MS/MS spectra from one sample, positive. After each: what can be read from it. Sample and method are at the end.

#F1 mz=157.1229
53.940 | 61; 55.019 | 15 [C3H3O+ (loss of C6H14O)]; 55.055 | 78 [C4H7+ (loss of C5H10O2)]; 57.034 | 21 [C3H5O+ (loss of C6H12O)]; 57.071 | 13 [C4H9+ (loss of C5H8O2)]; 67.055 | 25 [C5H7+ (loss of C4H10O2)]; 69.071 | 100 [C5H9+ (loss of C4H8O2)]; 70.943 | 18; 74.938 | 18; 78.998 | 20; 79.055 | 24 [C6H7+ (loss of C3H10O2)]; 81.071 | 30 [C6H9+ (loss of C3H8O2)]; 83.050 | 34 [C5H7O+ (loss of C4H10O)]; 93.071 | 39 [C7H9+ (loss of C2H8O2)]; 95.086 | 32 [C7H11+ (loss of C2H6O2)]; 97.008 | 70; 97.066 | 34 [C6H9O+ (loss of C3H8O)]; 97.102 | 20 [C7H13+ (loss of C2H4O2)]; 106.993 | 52; 111.081 | 15 [C7H11O+ (loss of C2H6O)]; 115.964 | 19; 121.102 | 20 [C9H13+ (loss of 2 H2O)]; 125.003 | 98; 126.956 | 14; 129.066 | 16; 139.112 | 28 [C9H15O+ (loss of H2O)]; 144.967 | 15; 157.123 | 14 [C9H17O2+ (precursor)]
Assignment: C9H17O2+; most likely C9H16O2 as [M+H]+. No structure assigned. Observed at 6 s.

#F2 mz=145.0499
53.040 | 14 [C4H5+ (loss of C2H4O4)]; 55.019 | 10 [C3H3O+ (loss of C3H6O3)]; 57.034 | 10 [C3H5O+ (loss of C3H4O3)]; 58.066 | 8; 60.082 | 6; 68.912 | 6; 69.034 | 6 [C4H5O+ (loss of C2H4O3)]; 71.050 | 44 [C4H7O+ (loss of C2H2O3)]; 81.035 | 10 [C5H5O+ (loss of CH2O2 + H2O)]; 85.029 | 14 [C4H5O2+ (loss of C2H4O2)]; 87.045 | 6 [C4H7O2+ (loss of C2H2O2)]; 99.045 | 100 [C5H7O2+ (loss of CH2O2)]; 127.039 | 30 [C6H7O3+ (loss of H2O)]; 145.050 | 22 [C6H9O4+ (precursor)]
Assignment: Level 3: related to the [M+H-H2O]+ ion of Monomethyl glutaric acid, COC(=O)CCCC(=O)O, with +O (+15.9949 Da). (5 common, 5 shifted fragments) That gives C6H9O4+. Reads as an extra oxygen (hydroxylated or oxidized form). The formula is firmer than the structure. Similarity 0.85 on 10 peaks. Observed at 52 s.

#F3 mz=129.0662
55.019 | 1 [C3H3O+ (loss of C2H6N2O)]; 55.055 | 5 [C4H7+ (loss of CH2N2O2)]; 56.051 | 8 [C3H6N+ (loss of C2H3NO2)]; 57.034 | 4 [C3H5O+ (loss of C2H4N2O)]; 58.066 | 5 [C3H8N+ (loss of C2HNO2)]; 59.050 | 1 [C3H7O+ (loss of C2H2N2O)]; 68.945 | 1; 69.034 | 1 [C4H5O+ (loss of CH4N2O)]; 70.066 | 3 [C4H8N+ (loss of CHNO2)]; 72.045 | 9 [C3H6NO+ (loss of C2H3NO)]; 73.077 | 8 [C3H9N2+ (loss of C2O2)]; 83.050 | 3; 83.061 | 3 [C4H7N2+ (loss of CH2O2)]; 83.069 | 2; 83.086 | 1; 84.045 | 13 [C4H6NO+ (loss of CH3NO)]; 84.069 | 6; 84.081 | 6; 90.018 | 1; 97.009 | 6; 101.060 | 1; 101.071 | 1 [C4H9N2O+ (loss of CO)]; 101.108 | 1; 109.040 | 1; 129.066 | 100 [C5H9N2O2+ (precursor)]
Assignment: The ion is C5H9N2O2+. Observed at 59 s.

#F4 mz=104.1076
58.030 | 2; 58.066 | 66 [C3H8N+ (loss of C2H6O)]; 60.082 | 31 [C3H10N+ (loss of C2H4O)]; 76.040 | 2; 86.061 | 2; 87.045 | 2; 91.915 | 1; 104.108 | 100 [C5H14NO+ (precursor)]
Assignment: The ion is C5H14NO+. Observed at 60 s.

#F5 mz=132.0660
56.050 | 9 [C3H6N+ (loss of C2H4O3)]; 58.066 | 4; 60.045 | 2; 74.061 | 12 [C3H8NO+ (loss of C2H2O2)]; 84.082 | 2; 86.061 | 8 [C4H8NO+ (loss of CH2O2)]; 86.097 | 17; 87.056 | 4; 90.056 | 100 [C3H8NO2+ (loss of C2H2O)]; 102.056 | 2; 103.059 | 1; 114.067 | 1; 115.050 | 2
Assignment: The ion is C5H10NO3+. Likely class: Carboxylic acids and derivatives. May be an in-source fragment. Observed at 64 s.

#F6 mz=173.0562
51.941 | 5; 55.055 | 4 [C4H7+ (loss of C2H2N2O4)]; 56.050 | 28 [C3H6N+ (loss of C3H3NO4)]; 58.066 | 36 [C3H8N+ (loss of C3HNO4)]; 67.055 | 20 [C5H7+ (loss of CH2N2O4)]; 70.066 | 10 [C4H8N+ (loss of C2HNO4)]; 72.082 | 5; 81.071 | 10; 83.930 | 5; 90.904 | 5; 92.105 | 3; 99.056 | 100 [C4H7N2O+ (loss of C2H2O3)]; 102.056 | 27 [C4H8NO2+ (loss of C2HNO2)]; 109.065 | 5; 109.102 | 14; 113.060 | 3; 116.071 | 7; 127.051 | 22 [C5H7N2O2+ (loss of CH2O2)]; 127.076 | 3; 131.930 | 3; 137.060 | 5; 145.098 | 42; 147.911 | 3; 149.941 | 6; 149.961 | 6; 155.046 | 6 [C6H7N2O3+ (loss of H2O)]; 155.071 | 5; 173.056 | 23 [C6H9N2O4+ (precursor)]
Assignment: The ion is C6H9N2O4+. Observed at 68 s.
Chance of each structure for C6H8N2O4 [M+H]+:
- 27% 2-(4-methyl-2,5-dioxoimidazolidin-1-yl)acetic acid, CC1NC(=O)N(CC(=O)O)C1=O
- 3% 2-(2,3-dioxopiperazin-1-yl)acetic acid, O=C(O)CN1CCNC(=O)C1=O
- 70% not listed

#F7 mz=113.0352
57.034 | 1; 67.055 | 3; 68.051 | 2; 69.034 | 1; 70.030 | 44 [C3H4NO+ (loss of HNCO)]; 70.066 | 4; 71.050 | 1; 72.938 | 1; 83.045 | 1; 83.050 | 1; 85.066 | 1; 95.025 | 3 [C4H3N2O+ (loss of H2O)]; 95.050 | 1; 96.009 | 19 [C4H2NO2+ (loss of NH3)]; 96.045 | 2; 113.035 | 100 [C4H5N2O2+ (precursor)]
Assignment: C4H5N2O2+; most likely C4H4N2O2 as [M+H]+. No structure assigned. Observed at 71 s.
Chance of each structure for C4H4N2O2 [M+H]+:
- 38% Uracil, O=c1cc[nH]c(=O)[nH]1
- 62% not listed

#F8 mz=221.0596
56.050 | 100 [C3H6N+ (loss of C4H7NO4S)]; 57.071 | 11 [C4H9+ (loss of C3H4N2O4S)]; 76.023 | 23 [C2H6NS+ (loss of C5H7NO4)]; 76.040 | 6 [C2H6NO2+ (loss of C5H7NO2S)]; 84.045 | 32 [C4H6NO+ (loss of C3H7NO3S)]; 88.022 | 68 [C3H6NS+ (loss of C4H7NO4)]; 98.061 | 5 [C5H8NO+ (loss of C2H5NO3S)]; 107.995 | 10; 111.081 | 7 [C7H11O+ (loss of H2N2O3S)]; 116.017 | 5 [C4H6NOS+ (loss of C3H7NO3)]; 127.132 | 4; 130.051 | 17 [C5H8NO3+ (loss of C2H5NOS)]; 134.028 | 15 [C4H8NO2S+ (loss of C3H5NO2)]; 142.034 | 5 [C6H8NOS+ (loss of CH5NO3)]; 162.023 | 8 [C5H8NO3S+ (loss of C2H5NO)]; 162.866 | 4; 179.049 | 13 [C5H11N2O3S+ (loss of C2H2O)]
Assignment: C7H13N2O4S+; most likely C7H12N2O4S as [M+H]+. No structure assigned. Observed at 72 s.
Chance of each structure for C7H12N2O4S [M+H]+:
- 8% CC(=O)SCC(N)C(=O)NCC(=O)O (in silico)
- 7% 2-[[(2R)-2-acetamido-3-sulfanylpropanoyl]amino]acetic acid, CC(=O)NC(CS)C(=O)NCC(=O)O
- 6% NC(CCSC=O)C(=O)NCC(=O)O (in silico)
- 79% not listed

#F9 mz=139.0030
55.019 | 13 [C3H3O+ (loss of C3O3)]; 68.998 | 100 [C3HO2+ (loss of C3H2O2)]; 69.071 | 4; 111.009 | 29 [C5H3O3+ (loss of CO)]; 121.041 | 21; 129.019 | 6
Assignment: The ion is C6H3O4+. May be an in-source fragment. Observed at 77 s.

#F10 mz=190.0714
56.050 | 10 [C3H6N+ (loss of C4H6O5)]; 57.054 | 4; 58.066 | 2; 84.045 | 71 [C4H6NO+ (loss of C3H6O4)]; 88.895 | 2; 102.056 | 27 [C4H8NO2+ (loss of C3H4O3)]; 103.059 | 7; 105.964 | 3; 130.050 | 100 [C5H8NO3+ (piece *CC(NC(C)=O)C(=O)O)]; 139.983 | 2; 144.066 | 5 [C6H10NO3+ (loss of CH2O2)]; 148.061 | 12 [C5H10NO4+ (loss of C2H2O)]; 167.978 | 3; 172.061 | 3 [C7H10NO4+ (loss of H2O)]
Assignment: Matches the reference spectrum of N-acetyl-dl-glutamic acid. Formula C7H11NO5, ion [M+H]+, structure C(CC(NC(C)=O)C(=O)O)C(=O)O. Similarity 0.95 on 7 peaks. Observed at 83 s.

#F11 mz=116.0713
51.928 | 4; 70.066 | 100 [C4H8N+ pyrrolinium (proline/pyrrolidine immonium)]; 73.030 | 4; 74.025 | 4; 74.939 | 14; 88.077 | 14 [C4H10NO+ (loss of CO)]; 92.949 | 9; 93.037 | 5; 107.025 | 4; 116.071 | 25 [C5H10NO2+ (precursor)]
Assignment: C5H9NO2, seen as [M+H]+; assigned to Proline, O=C(O)C1CCCN1. Observed at 211 s.
Chance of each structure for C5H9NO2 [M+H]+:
- 94% Proline, O=C(O)C1CCCN1
- 6% not listed

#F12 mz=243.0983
69.034 | 6 [C4H5O+ (loss of C6H10N2O4)]; 71.050 | 6 [C4H7O+ (loss of C6H8N2O4)]; 73.029 | 5 [C3H5O2+ (loss of C7H10N2O3)]; 81.035 | 8 [C5H5O+ (loss of C5H10N2O4)]; 99.045 | 10 [C5H7O2+ (loss of C5H8N2O3)]; 110.024 | 8 [C5H4NO2+ (loss of C5H11NO3)]; 117.056 | 18 [C5H9O3+ (piece *C1CC(O)C(CO)O1)]; 127.051 | 100 [C5H7N2O2+ (piece *n1cc(C)c(O)nc1=O)]
Assignment: Level 2: Thymidine | C10H14N2O5 | [M+H]+ | C1(n2cc(C)c(O)nc2=O)CC(O)C(CO)O1. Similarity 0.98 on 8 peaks. Observed at 261 s.

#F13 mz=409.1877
99.053 | 6; 109.142 | 6; 118.066 | 16 [C8H8N+]; 144.081 | 21 [C10H10N+]; 146.061 | 68 [C9H8NO+]; 159.092 | 6 [C10H11N2+]; 188.071 | 100 [C11H10NO2+]; 205.098 | 97 [C11H13N2O2+]
Assignment: The ion is C22H25N4O4+. Observed at 277 s.

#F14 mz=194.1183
58.066 | 15 [C3H8N+ (loss of C8H8O2)]; 76.040 | 61 [C2H6NO2+ (loss of C9H10)]; 91.055 | 100 [C7H7+ (loss of C4H9NO2)]; 107.050 | 3; 108.962 | 1; 109.960 | 2; 115.155 | 1; 129.979 | 2; 134.067 | 1; 135.045 | 20 [C8H7O2+ (loss of C3H9N)]; 141.971 | 1; 144.003 | 1; 153.950 | 1; 170.973 | 2; 194.118 | 26 [C11H16NO2+ (precursor)]
Assignment: The ion is C11H16NO2+. Observed at 309 s.

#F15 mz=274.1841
55.055 | 35 [C4H7+]; 57.035 | 6 [C3H5O+]; 57.071 | 12 [C4H9+]; 67.055 | 44 [C5H7+]; 69.071 | 15 [C5H9+]; 71.050 | 11 [C4H7O+]; 79.055 | 9 [C6H7+ (loss of C8H21NO2S)]; 81.071 | 98 [C6H9+ (loss of C8H19NO2S)]; 83.086 | 9 [C6H11+ (loss of C8H17NO2S)]; 91.055 | 13 [C7H7+ (loss of C7H21NO2S)]; 93.071 | 13 [C7H9+ (loss of C7H19NO2S)]; 95.086 | 90 [C7H11+ (loss of C7H17NO2S)]; 103.876 | 5; 105.071 | 20 [C8H9+ (loss of C6H19NO2S)]; 119.086 | 20 [C9H11+ (loss of C5H17NO2S)]; 128.057 | 6; 133.101 | 13 [C10H13+ (loss of C4H15NO2S)]; 135.118 | 20 [C10H15+ (loss of C4H13NO2S)]; 137.133 | 100 [C10H17+ (loss of C4H11NO2S)]; 161.133 | 52 [C12H17+ (loss of C2H11NO2S)]; 179.143 | 52 [C12H19O+ (loss of C2H9NOS)]; 197.154 | 7; 255.949 | 6; 257.157 | 46; 274.184 | 10 [C14H28NO2S+ (precursor)]
Assignment: The ion is C14H28NO2S+. Observed at 364 s.

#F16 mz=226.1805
55.019 | 9 [C3H3O+ (loss of C10H21NO)]; 55.055 | 54 [C4H7+ (loss of C9H17NO2)]; 57.071 | 34 [C4H9+ (loss of C9H15NO2)]; 67.055 | 29 [C5H7+ (loss of C8H17NO2)]; 69.071 | 31 [C5H9+ (loss of C8H15NO2)]; 71.050 | 7 [C4H7O+ (loss of C9H17NO)]; 71.086 | 12 [C5H11+ (loss of C8H13NO2)]; 79.055 | 15 [C6H7+ (loss of C7H17NO2)]; 81.071 | 48 [C6H9+ (loss of C7H15NO2)]; 83.086 | 47 [C6H11+ (loss of C7H13NO2)]; 93.071 | 21 [C7H9+ (loss of C6H15NO2)]; 95.086 | 29 [C7H11+ (loss of C6H13NO2)]; 97.066 | 12 [C6H9O+ (loss of C7H15NO)]; 97.102 | 27 [C7H13+ (loss of C6H11NO2)]; 100.077 | 8 [C5H10NO+ (loss of C8H14O)]; 107.086 | 19 [C8H11+ (loss of C5H13NO2)]; 109.102 | 7 [C8H13+ (loss of C5H11NO2)]; 116.973 | 10; 117.980 | 7; 121.102 | 16 [C9H13+ (loss of C4H11NO2)]; 161.970 | 11; 163.149 | 31 [C12H19+ (loss of CH5NO2)]; 180.175 | 51 [C12H22N+ (loss of CH2O2)]; 181.159 | 8 [C12H21O+ (loss of CH3NO)]; 184.970 | 8; 198.186 | 12 [C12H24NO+ (loss of CO)]; 208.170 | 13; 226.181 | 100 [C13H24NO2+ (precursor)]
Assignment: The ion is C13H24NO2+. Observed at 385 s.

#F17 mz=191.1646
57.071 | 22 [C4H9+ (loss of C6H14O3)]; 59.050 | 100 [C3H7O+ (loss of C7H16O2)]; 80.946 | 4; 105.964 | 42; 116.967 | 13; 139.982 | 15; 149.953 | 8; 167.965 | 5; 167.978 | 15
Assignment: C10H23O3+; most likely C10H22O3 as [M+H]+. No structure assigned. Observed at 396 s.
Chance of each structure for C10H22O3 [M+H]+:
- 21% 1-(1-butoxypropan-2-yloxy)propan-2-ol, CCCCOCC(C)OCC(C)O
- 5% 3-(3-butoxypropoxy)propan-1-ol, CCCCOCCCOCCCO (in silico)
- 4% 2-(2-butoxypropoxy)propan-1-ol, CCCCOC(C)COC(C)CO
- 70% not listed

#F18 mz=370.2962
54.038 | 7; 60.082 | 14 [C3H10N+]; 85.029 | 100 [C4H5O2+]; 99.947 | 6; 143.931 | 6; 164.910 | 6; 370.295 | 42 [C21H40NO4+ (precursor)]
Assignment: The ion is C21H40NO4+. Observed at 476 s.

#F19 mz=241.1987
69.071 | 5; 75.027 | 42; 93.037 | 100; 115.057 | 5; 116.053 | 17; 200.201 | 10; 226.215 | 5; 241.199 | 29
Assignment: No annotation. Observed at 499 s.

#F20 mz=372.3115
57.034 | 4; 57.071 | 5 [C4H9+]; 60.082 | 17 [C3H10N+]; 75.982 | 3; 85.029 | 100 [C4H5O2+]; 372.312 | 40 [C21H42NO4+ (precursor)]
Assignment: The ion is C21H42NO4+. Likely class: Fatty Acyls. Observed at 517 s.

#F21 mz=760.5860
56.050 | 2; 60.082 | 21 [C3H10N+]; 71.074 | 7; 86.097 | 57 [C5H12N+]; 98.985 | 3; 104.108 | 4; 125.000 | 26 [C2H6O4P+]; 184.074 | 100 [C5H15NO4P+]; 185.077 | 2; 760.585 | 20 [C42H83NO8P+ (precursor)]
Assignment: PC 34:1, C42H82NO8P, [M+H]+; phosphatidylcholine by its class-specific fragments. Observed at 647 s.

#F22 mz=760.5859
56.050 | 2; 60.082 | 21 [C3H10N+]; 71.074 | 6; 86.097 | 62 [C5H12N+]; 98.985 | 3; 104.108 | 3; 125.000 | 28 [C2H6O4P+]; 184.074 | 100 [C5H15NO4P+]; 185.077 | 2; 760.585 | 20 [C42H83NO8P+ (precursor)]
Assignment: Level 3: PC 34:1 | C42H82NO8P | [M+H]+. Observed at 672 s.

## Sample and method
Organism or sample type: Mus musculus domesticus
Mass spectrometer: Q Exactive
Material: serum
Dataset: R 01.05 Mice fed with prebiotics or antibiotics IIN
